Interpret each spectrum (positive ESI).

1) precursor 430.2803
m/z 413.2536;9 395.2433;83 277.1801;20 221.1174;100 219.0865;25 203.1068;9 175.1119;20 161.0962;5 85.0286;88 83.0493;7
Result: Ion formula C22H40NO7+; adduct and structure open. Retention 8.7 min.
Peaks: m/z 83.0493 C5H7O+; m/z 85.0286 C4H5O2+; m/z 161.0962 C11H13O+; m/z 175.1119 C12H15O+; m/z 203.1068 C13H15O2+; m/z 219.0865 C9H15O6+; m/z 221.1174 C13H17O3+; m/z 395.2433 C22H35O6+ loss of H2O + NH3; m/z 413.2536 C22H37O7+ loss of NH3

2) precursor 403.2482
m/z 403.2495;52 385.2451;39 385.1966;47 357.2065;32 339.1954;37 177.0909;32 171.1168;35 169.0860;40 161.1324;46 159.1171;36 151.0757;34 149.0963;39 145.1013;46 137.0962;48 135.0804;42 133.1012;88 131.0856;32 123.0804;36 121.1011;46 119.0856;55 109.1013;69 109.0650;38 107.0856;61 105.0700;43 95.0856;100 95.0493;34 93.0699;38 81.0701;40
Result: Ion formula C24H35O5+; adduct and structure open. Retention 8.8 min.
Peaks: m/z 81.0701 C6H9+; m/z 93.0699 C7H9+; m/z 95.0493 C6H7O+; m/z 95.0856 C7H11+; m/z 105.0700 C8H9+; m/z 107.0856 C8H11+; m/z 109.0650 C7H9O+; m/z 109.1013 C8H13+; m/z 119.0856 C9H11+; m/z 121.1011 C9H13+; m/z 123.0804 C8H11O+; m/z 131.0856 C10H11+; m/z 133.1012 C10H13+; m/z 135.0804 C9H11O+; m/z 137.0962 C9H13O+; m/z 145.1013 C11H13+; m/z 149.0963 C10H13O+; m/z 151.0757 C9H11O2+; m/z 159.1171 C12H15+; m/z 161.1324 C12H17+; m/z 169.0860 C9H13O3+; m/z 171.1168 C13H15+; m/z 177.0909 C11H13O2+; m/z 339.1954 C22H27O3+ loss of C2H8O2; m/z 357.2065 C22H29O4+ loss of C2H6O; m/z 403.2495 C24H35O5+ precursor

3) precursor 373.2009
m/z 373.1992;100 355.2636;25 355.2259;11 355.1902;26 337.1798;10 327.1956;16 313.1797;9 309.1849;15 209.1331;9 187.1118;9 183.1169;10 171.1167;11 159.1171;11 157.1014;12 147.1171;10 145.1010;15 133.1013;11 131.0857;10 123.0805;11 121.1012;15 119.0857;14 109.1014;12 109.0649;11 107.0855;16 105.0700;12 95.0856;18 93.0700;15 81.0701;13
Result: Ion formula C22H29O5+; adduct and structure open. Retention 8.8 min.
Peaks: m/z 81.0701 C6H9+; m/z 93.0700 C7H9+; m/z 95.0856 C7H11+; m/z 105.0700 C8H9+; m/z 107.0855 C8H11+; m/z 109.0649 C7H9O+; m/z 109.1014 C8H13+; m/z 119.0857 C9H11+; m/z 121.1012 C9H13+; m/z 123.0805 C8H11O+; m/z 131.0857 C10H11+; m/z 133.1013 C10H13+; m/z 145.1010 C11H13+; m/z 147.1171 C11H15+; m/z 157.1014 C12H13+; m/z 159.1171 C12H15+; m/z 171.1167 C13H15+; m/z 183.1169 C14H15+; m/z 187.1118 C13H15O+; m/z 209.1331 C16H17+; m/z 309.1849 C21H25O2+ loss of CH2O2 + H2O; m/z 313.1797 C20H25O3+ loss of C2H4O2; m/z 327.1956 C21H27O3+ loss of CH2O2; m/z 337.1798 C22H25O3+ loss of 2 H2O; m/z 355.1902 C22H27O4+ loss of H2O; m/z 373.1992 C22H29O5+ precursor

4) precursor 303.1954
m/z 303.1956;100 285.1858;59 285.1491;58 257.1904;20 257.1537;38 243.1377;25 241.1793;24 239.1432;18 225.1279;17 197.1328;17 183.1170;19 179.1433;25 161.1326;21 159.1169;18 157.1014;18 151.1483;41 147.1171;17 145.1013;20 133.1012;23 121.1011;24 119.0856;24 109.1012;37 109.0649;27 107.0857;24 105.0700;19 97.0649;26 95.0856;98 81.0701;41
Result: Ion formula C19H27O3+; adduct and structure open. Retention 8.9 min.
Peaks: m/z 81.0701 C6H9+; m/z 95.0856 C7H11+; m/z 97.0649 C6H9O+; m/z 105.0700 C8H9+; m/z 107.0857 C8H11+; m/z 109.0649 C7H9O+; m/z 109.1012 C8H13+; m/z 119.0856 C9H11+; m/z 121.1011 C9H13+; m/z 133.1012 C10H13+; m/z 145.1013 C11H13+; m/z 147.1171 C11H15+; m/z 151.1483 C11H19+; m/z 157.1014 C12H13+; m/z 159.1169 C12H15+; m/z 161.1326 C12H17+; m/z 179.1433 C12H19O+; m/z 183.1170 C14H15+; m/z 197.1328 C15H17+; m/z 225.1279 C16H17O+ loss of C3H10O2; m/z 239.1432 C17H19O+ loss of C2H8O2; m/z 243.1377 C16H19O2+ loss of C3H8O; m/z 257.1537 C17H21O2+ loss of C2H6O; m/z 257.1904 C18H25O+ loss of CH2O2; m/z 285.1858 C19H25O2+ loss of H2O; m/z 303.1956 C19H27O3+ precursor

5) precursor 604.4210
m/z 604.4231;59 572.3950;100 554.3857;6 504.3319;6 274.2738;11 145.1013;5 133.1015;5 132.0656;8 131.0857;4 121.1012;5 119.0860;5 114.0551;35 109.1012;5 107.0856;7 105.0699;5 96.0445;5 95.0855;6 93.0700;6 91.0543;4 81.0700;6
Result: Ion formula C35H58NO7+; adduct and structure open. Retention 8.9 min.
Peaks: m/z 81.0700 C6H9+; m/z 91.0543 C7H7+; m/z 93.0700 C7H9+; m/z 95.0855 C7H11+; m/z 96.0445 C5H6NO+; m/z 105.0699 C8H9+; m/z 107.0856 C8H11+; m/z 109.1012 C8H13+; m/z 114.0551 C5H8NO2+; m/z 119.0860 C9H11+; m/z 121.1012 C9H13+; m/z 131.0857 C10H11+; m/z 132.0656 C5H10NO3+; m/z 133.1015 C10H13+; m/z 145.1013 C11H13+; m/z 274.2738 C16H36NO2+; m/z 504.3319 C29H46NO6+; m/z 554.3857 C34H52NO5+ loss of CH6O2; m/z 572.3950 C34H54NO6+ loss of CH4O; m/z 604.4231 C35H58NO7+ precursor

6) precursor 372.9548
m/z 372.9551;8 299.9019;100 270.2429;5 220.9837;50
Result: Ion C13H15Br2N2O+, likely [M+H]+ of C13H14Br2N2O; structure open. Retention 8.9 min.
Peaks: m/z 220.9837 C10H8BrN+•; m/z 299.9019 C10H8Br2N+ loss of C3H7NO; m/z 372.9551 C13H15Br2N2O+ precursor

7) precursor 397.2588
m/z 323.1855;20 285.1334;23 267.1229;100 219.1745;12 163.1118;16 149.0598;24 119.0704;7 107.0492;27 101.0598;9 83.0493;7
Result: Ion formula C22H37O6+; adduct and structure open. Class: Fatty Acyls. Retention 9.3 min.
Peaks: m/z 83.0493 C5H7O+; m/z 101.0598 C5H9O2+; m/z 107.0492 C7H7O+; m/z 119.0704 C5H11O3+; m/z 149.0598 C9H9O2+; m/z 163.1118 C11H15O+; m/z 219.1745 C15H23O+; m/z 267.1229 C14H19O5+; m/z 285.1334 C14H21O6+; m/z 323.1855 C18H27O5+ loss of C4H10O

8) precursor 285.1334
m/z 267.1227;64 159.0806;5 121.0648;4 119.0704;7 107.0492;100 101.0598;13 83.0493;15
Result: Ion formula C14H21O6+; adduct and structure open. Retention 9.3 min.
Peaks: m/z 83.0493 C5H7O+; m/z 101.0598 C5H9O2+; m/z 107.0492 C7H7O+; m/z 119.0704 C5H11O3+; m/z 121.0648 C8H9O+; m/z 159.0806 C11H11O+; m/z 267.1227 C14H19O5+ loss of H2O

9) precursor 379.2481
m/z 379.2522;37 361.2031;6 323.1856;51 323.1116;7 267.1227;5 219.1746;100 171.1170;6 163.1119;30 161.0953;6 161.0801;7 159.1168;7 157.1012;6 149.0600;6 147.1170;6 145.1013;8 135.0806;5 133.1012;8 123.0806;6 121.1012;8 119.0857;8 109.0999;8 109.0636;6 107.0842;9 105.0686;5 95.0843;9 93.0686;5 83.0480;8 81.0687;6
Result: Ion C22H35O5+, likely [M+H]+ of C22H34O5; structure open. Retention 9.4 min.
Peaks: m/z 119.0857 C9H11+; m/z 121.1012 C9H13+; m/z 123.0806 C8H11O+; m/z 133.1012 C10H13+; m/z 135.0806 C9H11O+; m/z 145.1013 C11H13+; m/z 147.1170 C11H15+; m/z 149.0600 C9H9O2+; m/z 157.1012 C12H13+; m/z 159.1168 C12H15+; m/z 161.0801 C7H13O4+; m/z 161.0953 C11H13O+; m/z 163.1119 C11H15O+; m/z 171.1170 C13H15+; m/z 219.1746 C15H23O+; m/z 267.1227 C14H19O5+; m/z 323.1856 C18H27O5+ loss of C4H8; m/z 379.2522 C22H35O5+ precursor
Structure candidates for C22H34O5 [M+H]+, most likely first: CCCCC(C(=O)O)C(=O)OCc1cc(C(C)(C)C)c(O)c(C(C)(C)C)c1 (0.06); CCCCC(Cc1cc(C(C)(C)C)c(O)c(C(C)(C)C)c1)(C(=O)O)C(=O)O (0.04); not listed (0.90)

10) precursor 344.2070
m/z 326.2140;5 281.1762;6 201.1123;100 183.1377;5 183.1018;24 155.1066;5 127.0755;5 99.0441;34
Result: Ion formula C17H30NO6+; adduct and structure open. Retention 9.4 min.
Peaks: m/z 99.0441 C5H7O2+; m/z 127.0755 C7H11O2+; m/z 155.1066 C9H15O2+; m/z 183.1018 C10H15O3+; m/z 183.1377 C11H19O2+; m/z 201.1123 C10H17O4+

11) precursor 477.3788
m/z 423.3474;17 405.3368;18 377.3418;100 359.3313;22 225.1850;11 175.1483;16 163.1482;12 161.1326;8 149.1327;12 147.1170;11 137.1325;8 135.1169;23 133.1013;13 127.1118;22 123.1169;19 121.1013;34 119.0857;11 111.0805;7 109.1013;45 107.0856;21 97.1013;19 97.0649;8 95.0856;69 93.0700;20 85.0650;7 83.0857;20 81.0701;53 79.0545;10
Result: Ion C26H53O7+, likely [M+H]+ of C26H52O7; structure open. Retention 9.4 min.
Peaks: m/z 79.0545 C6H7+; m/z 81.0701 C6H9+; m/z 83.0857 C6H11+; m/z 85.0650 C5H9O+; m/z 93.0700 C7H9+; m/z 95.0856 C7H11+; m/z 97.0649 C6H9O+; m/z 97.1013 C7H13+; m/z 107.0856 C8H11+; m/z 109.1013 C8H13+; m/z 111.0805 C7H11O+; m/z 119.0857 C9H11+; m/z 121.1013 C9H13+; m/z 123.1169 C9H15+; m/z 127.1118 C8H15O+; m/z 133.1013 C10H13+; m/z 135.1169 C10H15+; m/z 137.1325 C10H17+; m/z 147.1170 C11H15+; m/z 149.1327 C11H17+; m/z 161.1326 C12H17+; m/z 163.1482 C12H19+; m/z 175.1483 C13H19+; m/z 225.1850 C14H25O2+; m/z 359.3313 C25H43O+; m/z 377.3418 C25H45O2+; m/z 405.3368 C26H45O3+ loss of H8O4; m/z 423.3474 C26H47O4+ loss of 3 H2O

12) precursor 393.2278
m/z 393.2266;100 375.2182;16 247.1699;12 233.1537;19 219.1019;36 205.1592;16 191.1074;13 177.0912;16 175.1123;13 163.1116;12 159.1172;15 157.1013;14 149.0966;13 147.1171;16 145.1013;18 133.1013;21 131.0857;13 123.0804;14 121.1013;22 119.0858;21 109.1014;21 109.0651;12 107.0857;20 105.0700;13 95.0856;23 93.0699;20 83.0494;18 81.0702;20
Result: Ion formula probably C22H33O6+. Retention 9.5 min.
Peaks: m/z 81.0702 C6H9+; m/z 83.0494 C5H7O+; m/z 93.0699 C7H9+; m/z 95.0856 C7H11+; m/z 105.0700 C8H9+; m/z 107.0857 C8H11+; m/z 109.0651 C7H9O+; m/z 109.1014 C8H13+; m/z 119.0858 C9H11+; m/z 121.1013 C9H13+; m/z 123.0804 C8H11O+; m/z 131.0857 C10H11+; m/z 133.1013 C10H13+; m/z 145.1013 C11H13+; m/z 147.1171 C11H15+; m/z 149.0966 C10H13O+; m/z 157.1013 C12H13+; m/z 159.1172 C12H15+; m/z 163.1116 C11H15O+; m/z 175.1123 C12H15O+; m/z 177.0912 C11H13O2+; m/z 191.1074 C12H15O2+; m/z 205.1592 C14H21O+; m/z 219.1019 C13H15O3+; m/z 233.1537 C15H21O2+; m/z 247.1699 C16H23O2+; m/z 393.2266 C22H33O6+ precursor

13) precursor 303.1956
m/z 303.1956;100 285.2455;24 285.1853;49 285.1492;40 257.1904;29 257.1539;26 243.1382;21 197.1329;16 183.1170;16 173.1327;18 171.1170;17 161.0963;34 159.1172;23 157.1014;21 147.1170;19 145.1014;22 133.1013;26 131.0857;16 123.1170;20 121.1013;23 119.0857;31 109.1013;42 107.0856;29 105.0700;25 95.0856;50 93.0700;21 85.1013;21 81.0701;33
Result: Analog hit: parthenolide | C=C1C(=O)OC2C1CCC(C)=CCCC1(C)OC21 | [M+H]+ | delta +54.0470 | +C4H6. Formula C19H26O3, [M+H]+. Treat the relationship as a lead only. Retention 9.5 min.
Peaks: m/z 81.0701 C6H9+; m/z 93.0700 C7H9+; m/z 95.0856 C7H11+; m/z 105.0700 C8H9+; m/z 107.0856 C8H11+; m/z 109.1013 C8H13+; m/z 119.0857 C9H11+; m/z 121.1013 C9H13+; m/z 123.1170 C9H15+; m/z 131.0857 C10H11+; m/z 133.1013 C10H13+; m/z 145.1014 C11H13+; m/z 147.1170 C11H15+; m/z 157.1014 C12H13+; m/z 159.1172 C12H15+; m/z 161.0963 C11H13O+; m/z 171.1170 C13H15+; m/z 173.1327 C13H17+; m/z 183.1170 C14H15+; m/z 197.1329 C15H17+; m/z 243.1382 C16H19O2+ loss of C3H8O; m/z 257.1539 C17H21O2+ loss of C2H6O; m/z 257.1904 C18H25O+ loss of CH2O2; m/z 285.1853 C19H25O2+ loss of H2O; m/z 303.1956 C19H27O3+ precursor

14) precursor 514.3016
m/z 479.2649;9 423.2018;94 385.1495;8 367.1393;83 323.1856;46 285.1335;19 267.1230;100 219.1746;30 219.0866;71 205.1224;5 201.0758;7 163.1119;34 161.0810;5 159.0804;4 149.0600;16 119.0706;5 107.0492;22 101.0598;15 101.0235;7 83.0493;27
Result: Ion C26H44NO9+, likely [M+NH4]+ of C26H40O9; structure open. Retention 9.5 min.
Peaks: m/z 83.0493 C5H7O+; m/z 101.0235 C4H5O3+; m/z 101.0598 C5H9O2+; m/z 107.0492 C7H7O+; m/z 119.0706 C5H11O3+; m/z 149.0600 C9H9O2+; m/z 159.0804 C11H11O+; m/z 161.0810 C7H13O4+; m/z 163.1119 C11H15O+; m/z 201.0758 C9H13O5+; m/z 205.1224 C13H17O2+; m/z 219.0866 C9H15O6+; m/z 219.1746 C15H23O+; m/z 267.1230 C14H19O5+; m/z 285.1335 C14H21O6+; m/z 323.1856 C18H27O5+; m/z 385.1495 C18H25O9+; m/z 479.2649 C26H39O8+ loss of H2O + NH3
Structure candidates for C26H40O9 [M+NH4]+, most likely first: CC(C)(C)c1cc(CCC(=O)OCC(CO)(CO)COC(=O)CCC(=O)O)cc(C(C)(C)C)c1O (in silico) (0.17); not listed (0.83)

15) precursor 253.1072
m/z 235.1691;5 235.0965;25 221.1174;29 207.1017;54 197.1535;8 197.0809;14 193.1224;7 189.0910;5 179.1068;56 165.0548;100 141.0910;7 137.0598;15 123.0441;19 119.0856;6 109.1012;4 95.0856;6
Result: Ion formula C13H17O5+; adduct and structure open. Retention 9.6 min.
Peaks: m/z 95.0856 C7H11+; m/z 109.1012 C8H13+; m/z 119.0856 C9H11+; m/z 123.0441 C7H7O2+; m/z 137.0598 C8H9O2+; m/z 141.0910 C8H13O2+; m/z 165.0548 C9H9O3+ loss of C4H8O2; m/z 179.1068 C11H15O2+ loss of C2H2O3; m/z 189.0910 C12H13O2+ loss of CH2O2 + H2O; m/z 197.0809 C10H13O4+ loss of C3H4O; m/z 207.1017 C12H15O3+ loss of CH2O2; m/z 235.0965 C13H15O4+ loss of H2O

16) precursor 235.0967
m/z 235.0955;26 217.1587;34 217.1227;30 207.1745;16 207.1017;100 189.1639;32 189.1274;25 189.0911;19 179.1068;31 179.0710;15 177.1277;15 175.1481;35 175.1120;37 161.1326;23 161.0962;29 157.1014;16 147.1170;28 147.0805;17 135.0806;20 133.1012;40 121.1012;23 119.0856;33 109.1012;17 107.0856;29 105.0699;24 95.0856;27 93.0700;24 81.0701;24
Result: Ion formula C13H15O4+; adduct and structure open. Retention 9.6 min.
Peaks: m/z 81.0701 C6H9+; m/z 93.0700 C7H9+; m/z 95.0856 C7H11+; m/z 105.0699 C8H9+; m/z 107.0856 C8H11+; m/z 119.0856 C9H11+; m/z 121.1012 C9H13+; m/z 133.1012 C10H13+; m/z 135.0806 C9H11O+; m/z 147.0805 C10H11O+ loss of C3H4O3; m/z 147.1170 C11H15+ loss of C2O4; m/z 157.1014 C12H13+ loss of CH2O4; m/z 161.0962 C11H13O+ loss of C2H2O3; m/z 179.0710 C10H11O3+ loss of C3H4O; m/z 179.1068 C11H15O2+ loss of C2O2; m/z 189.0911 C12H13O2+ loss of CH2O2; m/z 207.1017 C12H15O3+ loss of CO; m/z 235.0955 C13H15O4+ precursor

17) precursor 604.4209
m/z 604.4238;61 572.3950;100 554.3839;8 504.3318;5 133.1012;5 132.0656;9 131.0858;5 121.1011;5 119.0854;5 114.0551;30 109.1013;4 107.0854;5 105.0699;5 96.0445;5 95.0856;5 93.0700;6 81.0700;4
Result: Ion formula C35H58NO7+; adduct and structure open. Retention 9.6 min.
Peaks: m/z 81.0700 C6H9+; m/z 93.0700 C7H9+; m/z 95.0856 C7H11+; m/z 96.0445 C5H6NO+; m/z 105.0699 C8H9+; m/z 107.0854 C8H11+; m/z 109.1013 C8H13+; m/z 114.0551 C5H8NO2+; m/z 119.0854 C9H11+; m/z 121.1011 C9H13+; m/z 131.0858 C10H11+; m/z 132.0656 C5H10NO3+; m/z 133.1012 C10H13+; m/z 504.3318 C29H46NO6+; m/z 554.3839 C34H52NO5+ loss of CH6O2; m/z 572.3950 C34H54NO6+ loss of CH4O; m/z 604.4238 C35H58NO7+ precursor

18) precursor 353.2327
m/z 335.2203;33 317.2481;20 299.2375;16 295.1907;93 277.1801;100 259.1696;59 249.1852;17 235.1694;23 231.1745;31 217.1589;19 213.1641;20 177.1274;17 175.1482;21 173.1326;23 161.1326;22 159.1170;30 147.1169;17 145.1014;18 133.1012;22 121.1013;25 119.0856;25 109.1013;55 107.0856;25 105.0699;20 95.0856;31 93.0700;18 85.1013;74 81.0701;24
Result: Ion formula C20H33O5+; adduct and structure open. Retention 9.9 min.
Peaks: m/z 81.0701 C6H9+; m/z 85.1013 C6H13+; m/z 93.0700 C7H9+; m/z 95.0856 C7H11+; m/z 105.0699 C8H9+; m/z 107.0856 C8H11+; m/z 109.1013 C8H13+; m/z 119.0856 C9H11+; m/z 121.1013 C9H13+; m/z 133.1012 C10H13+; m/z 145.1014 C11H13+; m/z 147.1169 C11H15+; m/z 159.1170 C12H15+; m/z 161.1326 C12H17+; m/z 173.1326 C13H17+; m/z 175.1482 C13H19+; m/z 177.1274 C12H17O+; m/z 217.1589 C15H21O+; m/z 231.1745 C16H23O+; m/z 235.1694 C15H23O2+; m/z 249.1852 C16H25O2+; m/z 259.1696 C17H23O2+ loss of C3H10O3; m/z 277.1801 C17H25O3+ loss of C3H8O2; m/z 295.1907 C17H27O4+ loss of C3H6O

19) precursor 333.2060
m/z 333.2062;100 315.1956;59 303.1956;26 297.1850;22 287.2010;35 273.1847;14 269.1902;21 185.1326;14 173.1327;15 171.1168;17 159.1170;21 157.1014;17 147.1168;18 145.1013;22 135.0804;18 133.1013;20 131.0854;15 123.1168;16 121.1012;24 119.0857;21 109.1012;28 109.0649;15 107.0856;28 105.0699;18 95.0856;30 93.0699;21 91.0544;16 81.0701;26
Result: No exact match. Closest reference: 12,15-dihydroxy-7-methyl-8-oxabicyclo[11.3.0]hexadeca-2,10-dien-9-one, CC1CCCC=CC2CC(O)CC2C(O)C=CC(=O)O1 ([M+H-H2O]+ 263.1642), shifted by +70.0419 (+C4H6O). That gives C20H29O4+. The formula is firmer than the structure. Retention 9.9 min.
Peaks: m/z 81.0701 C6H9+; m/z 91.0544 C7H7+; m/z 93.0699 C7H9+; m/z 95.0856 C7H11+; m/z 105.0699 C8H9+; m/z 107.0856 C8H11+; m/z 109.1012 C8H13+; m/z 119.0857 C9H11+; m/z 121.1012 C9H13+; m/z 123.1168 C9H15+; m/z 131.0854 C10H11+; m/z 133.1013 C10H13+; m/z 145.1013 C11H13+; m/z 147.1168 C11H15+; m/z 157.1014 C12H13+; m/z 159.1170 C12H15+; m/z 171.1168 C13H15+; m/z 173.1327 C13H17+; m/z 185.1326 C14H17+; m/z 269.1902 C19H25O+ loss of CH2O2 + H2O; m/z 273.1847 C18H25O2+ loss of C2H4O2; m/z 287.2010 C19H27O2+ loss of CH2O2; m/z 297.1850 C20H25O2+ loss of 2 H2O; m/z 315.1956 C20H27O3+ loss of H2O; m/z 333.2062 C20H29O4+ precursor

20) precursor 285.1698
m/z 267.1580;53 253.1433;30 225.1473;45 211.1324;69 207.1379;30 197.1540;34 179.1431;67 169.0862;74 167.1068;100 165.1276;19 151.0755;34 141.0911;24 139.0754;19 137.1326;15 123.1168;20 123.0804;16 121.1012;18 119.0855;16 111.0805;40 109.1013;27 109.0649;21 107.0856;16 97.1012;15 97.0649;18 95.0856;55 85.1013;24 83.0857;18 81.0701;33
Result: Ion formula C15H25O5+; adduct and structure open. Retention 10.0 min.
Peaks: m/z 81.0701 C6H9+; m/z 83.0857 C6H11+; m/z 85.1013 C6H13+; m/z 95.0856 C7H11+; m/z 97.0649 C6H9O+; m/z 97.1012 C7H13+; m/z 107.0856 C8H11+; m/z 109.0649 C7H9O+; m/z 109.1013 C8H13+; m/z 111.0805 C7H11O+; m/z 119.0855 C9H11+; m/z 121.1012 C9H13+; m/z 123.0804 C8H11O+; m/z 123.1168 C9H15+; m/z 137.1326 C10H17+; m/z 139.0754 C8H11O2+; m/z 141.0911 C8H13O2+; m/z 151.0755 C9H11O2+; m/z 165.1276 C11H17O+; m/z 167.1068 C10H15O2+; m/z 169.0862 C9H13O3+; m/z 179.1431 C12H19O+; m/z 197.1540 C12H21O2+ loss of C3H4O3; m/z 207.1379 C13H19O2+ loss of C2H6O3; m/z 211.1324 C12H19O3+ loss of C3H6O2; m/z 253.1433 C14H21O4+ loss of CH4O

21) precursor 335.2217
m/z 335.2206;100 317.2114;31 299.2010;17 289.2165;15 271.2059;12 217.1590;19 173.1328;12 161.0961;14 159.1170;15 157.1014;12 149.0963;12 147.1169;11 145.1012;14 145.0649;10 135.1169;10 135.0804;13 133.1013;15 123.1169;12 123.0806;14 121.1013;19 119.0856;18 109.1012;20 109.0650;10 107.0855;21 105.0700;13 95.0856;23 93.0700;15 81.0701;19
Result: Level 3: related to the [M+H]+ ion of 7-ethenyl-1,4a,7-trimethyl-6-oxo-2,3,4,8,8a,9,10,10a-octahydrophenanthrene-1-carboxylic acid, C=CC1(C)CC2CCC3C(C)(C(=O)O)CCCC3(C)C2=CC1=O, with +H2O (+18.0106 Da). Ion formula C20H31O4+. The link is tentative. Retention 10.0 min.
Peaks: m/z 81.0701 C6H9+; m/z 93.0700 C7H9+; m/z 95.0856 C7H11+; m/z 105.0700 C8H9+; m/z 107.0855 C8H11+; m/z 109.0650 C7H9O+; m/z 109.1012 C8H13+; m/z 119.0856 C9H11+; m/z 121.1013 C9H13+; m/z 123.0806 C8H11O+; m/z 123.1169 C9H15+; m/z 133.1013 C10H13+; m/z 135.0804 C9H11O+; m/z 135.1169 C10H15+; m/z 145.1012 C11H13+; m/z 147.1169 C11H15+; m/z 149.0963 C10H13O+; m/z 157.1014 C12H13+; m/z 159.1170 C12H15+; m/z 161.0961 C11H13O+; m/z 173.1328 C13H17+; m/z 217.1590 C15H21O+; m/z 271.2059 C19H27O+ loss of CH2O2 + H2O; m/z 289.2165 C19H29O2+ loss of CH2O2; m/z 335.2206 C20H31O4+ precursor

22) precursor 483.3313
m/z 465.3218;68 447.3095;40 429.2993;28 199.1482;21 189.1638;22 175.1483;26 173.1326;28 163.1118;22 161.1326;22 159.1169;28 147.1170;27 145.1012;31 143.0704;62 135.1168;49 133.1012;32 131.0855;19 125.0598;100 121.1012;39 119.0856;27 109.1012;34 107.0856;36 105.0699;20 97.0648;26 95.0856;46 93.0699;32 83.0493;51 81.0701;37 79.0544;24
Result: Ion formula C27H47O7+; adduct and structure open. Retention 10.2 min.
Peaks: m/z 79.0544 C6H7+; m/z 81.0701 C6H9+; m/z 83.0493 C5H7O+; m/z 93.0699 C7H9+; m/z 95.0856 C7H11+; m/z 97.0648 C6H9O+; m/z 105.0699 C8H9+; m/z 107.0856 C8H11+; m/z 109.1012 C8H13+; m/z 119.0856 C9H11+; m/z 121.1012 C9H13+; m/z 125.0598 C7H9O2+; m/z 131.0855 C10H11+; m/z 133.1012 C10H13+; m/z 135.1168 C10H15+; m/z 143.0704 C7H11O3+; m/z 145.1012 C11H13+; m/z 147.1170 C11H15+; m/z 159.1169 C12H15+; m/z 161.1326 C12H17+; m/z 163.1118 C11H15O+; m/z 173.1326 C13H17+; m/z 175.1483 C13H19+; m/z 189.1638 C14H21+; m/z 199.1482 C15H19+; m/z 429.2993 C27H41O4+ loss of 3 H2O; m/z 447.3095 C27H43O5+ loss of 2 H2O; m/z 465.3218 C27H45O6+ loss of H2O

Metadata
Source given for the study: environmental samples
Mass spectrometer: Q Exactive
Material: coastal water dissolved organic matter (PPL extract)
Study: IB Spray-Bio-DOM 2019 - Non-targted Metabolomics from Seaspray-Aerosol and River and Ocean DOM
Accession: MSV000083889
